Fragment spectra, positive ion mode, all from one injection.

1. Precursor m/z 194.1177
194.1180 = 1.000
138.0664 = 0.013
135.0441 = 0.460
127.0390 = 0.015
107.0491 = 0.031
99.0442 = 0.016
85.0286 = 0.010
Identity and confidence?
Fragment formulas: 135.0441 C8H7O2+, 107.0491 C7H7O+. Ion formula C11H16NO2+; adduct and structure open. Confidence 0.99. Retention 58 s.
Candidates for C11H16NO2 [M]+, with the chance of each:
  (4-carboxyphenyl)methyl-trimethylazanium, C[N+](C)(C)Cc1ccc(C(=O)O)cc1: 0.29
  C[N+](C)(C)CC(=O)c1ccc(O)cc1 (in silico): 0.04
  other: 0.67

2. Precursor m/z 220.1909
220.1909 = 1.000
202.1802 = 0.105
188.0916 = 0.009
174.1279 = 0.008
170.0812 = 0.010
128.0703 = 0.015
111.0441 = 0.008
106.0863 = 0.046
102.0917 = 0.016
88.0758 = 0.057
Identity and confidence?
Assigned ions: 202.1802 C11H24NO2+, 106.0863 C4H12NO2+, 88.0758 C4H10NO+. Ion formula C11H26NO3+; adduct and structure open. Confidence 0.97. Retention 75 s.

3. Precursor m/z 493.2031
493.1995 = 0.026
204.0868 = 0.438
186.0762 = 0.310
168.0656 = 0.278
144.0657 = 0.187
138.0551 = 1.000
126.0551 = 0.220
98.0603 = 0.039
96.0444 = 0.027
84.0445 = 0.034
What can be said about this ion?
Peaks explained: 204.0868 C8H14NO5+, 186.0762 C8H12NO4+, 138.0551 C7H8NO2+. Ion formula C20H33N2O12+; adduct and structure open. Confidence 1.00. Retention 156 s.

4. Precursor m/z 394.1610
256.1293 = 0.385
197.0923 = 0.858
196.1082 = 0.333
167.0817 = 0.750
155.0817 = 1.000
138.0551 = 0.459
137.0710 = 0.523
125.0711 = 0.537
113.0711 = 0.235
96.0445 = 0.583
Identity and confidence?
Main product ions: 197.0923 C9H13N2O3+, 167.0817 C8H11N2O2+, 155.0817 C7H11N2O2+, 96.0445 C5H6NO+. Ion formula probably C18H24N3O7+. Confidence 0.60. Retention 203 s.

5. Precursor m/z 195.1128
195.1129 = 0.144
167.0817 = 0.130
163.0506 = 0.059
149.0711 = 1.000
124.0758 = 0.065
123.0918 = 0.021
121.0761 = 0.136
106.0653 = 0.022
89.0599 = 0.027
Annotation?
Assigned ions: 167.0817 C8H11N2O2+, 149.0711 C8H9N2O+, 121.0761 C7H9N2+. C10H15N2O2+; most likely C10H14N2O2 as [M+H]+. No structure assigned. Confidence 0.90. Retention 221 s.

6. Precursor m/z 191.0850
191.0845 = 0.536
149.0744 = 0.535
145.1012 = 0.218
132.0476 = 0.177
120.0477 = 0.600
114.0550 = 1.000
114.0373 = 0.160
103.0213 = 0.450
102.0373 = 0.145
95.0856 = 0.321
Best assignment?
Fragment formulas: 149.0744 C5H13N2OS+, 132.0476 C5H10NOS+, 120.0477 C4H10NOS+, 114.0550 C5H8NO2+, 103.0213 C4H7OS+, 95.0856 C7H11+. Ion formula C7H15N2O2S+; adduct and structure open. Likely class: Carboxylic acids and derivatives. Confidence 1.00. Retention 231 s.

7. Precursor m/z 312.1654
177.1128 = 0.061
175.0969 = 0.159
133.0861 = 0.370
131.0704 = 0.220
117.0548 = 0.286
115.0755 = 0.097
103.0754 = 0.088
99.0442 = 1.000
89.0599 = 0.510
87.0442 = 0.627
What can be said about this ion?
Main product ions: 133.0861 C6H13O3+, 99.0442 C5H7O2+, 89.0599 C4H9O2+, 87.0442 C4H7O2+. C12H26NO8+; most likely C12H22O8 as [M+NH4]+. No structure assigned. Confidence 0.97. Retention 238 s.
Candidates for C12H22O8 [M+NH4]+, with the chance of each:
  O=C(O)CCOCCOCCOCCOCCC(=O)O: 0.27
  other: 0.73

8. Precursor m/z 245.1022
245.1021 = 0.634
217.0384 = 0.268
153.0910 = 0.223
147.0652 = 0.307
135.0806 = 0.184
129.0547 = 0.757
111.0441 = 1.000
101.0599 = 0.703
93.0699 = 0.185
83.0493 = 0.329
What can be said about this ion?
Assigned ions: 153.0910 C9H13O2+, 147.0652 C6H11O4+, 129.0547 C6H9O3+, 111.0441 C6H7O2+, 101.0599 C5H9O2+, 83.0493 C5H7O+. Ion formula C11H17O6+; adduct and structure open. Confidence 0.99. Retention 246 s.

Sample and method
Source given for the study: environmental samples
Instrument: Q Exactive
Material: reef water dissolved organic matter
Setting: coral reef
Study: Moorea2021 Diel PearlJam Recharge
Accession: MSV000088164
